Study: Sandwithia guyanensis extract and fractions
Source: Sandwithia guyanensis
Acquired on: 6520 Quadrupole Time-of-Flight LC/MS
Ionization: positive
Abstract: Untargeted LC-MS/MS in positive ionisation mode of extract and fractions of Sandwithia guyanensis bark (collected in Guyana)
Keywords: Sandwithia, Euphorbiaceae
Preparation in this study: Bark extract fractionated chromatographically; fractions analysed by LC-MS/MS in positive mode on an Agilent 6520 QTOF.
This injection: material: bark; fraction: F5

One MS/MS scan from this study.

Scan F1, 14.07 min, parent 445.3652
# moderate (8 to 33%)
199.1099,205.1213,175.1503,95.0847 [C7H11+],133.1009 [C10H13+],175.1098,189.1269 [C13H17O+],57.0710,83.0846 [C6H11+],55.0545 [C4H7+],149.1321 [C11H17+],210.1192,303.2308 [C20H31O2+],97.0625,163.1097,111.0785,287.1994 [C19H27O2+]
# major (over 33%)
165.0909 [C10H13O2+]
Interpretation: Ion formula C29H49O3+; adduct and structure open. Class: Prenol lipids.
Candidates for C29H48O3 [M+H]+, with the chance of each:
CC(=O)Oc1c(C)c(C)c2c(c1C)CCC(C)(CCCCCCCCCCCC(C)C)O2, p=9%
Cc1c(C)c2c(c(C)c1O)CC(=O)C(C)(CCCC(C)CCCC(C)CCCC(C)C)O2, p=7%
not listed, p=84%
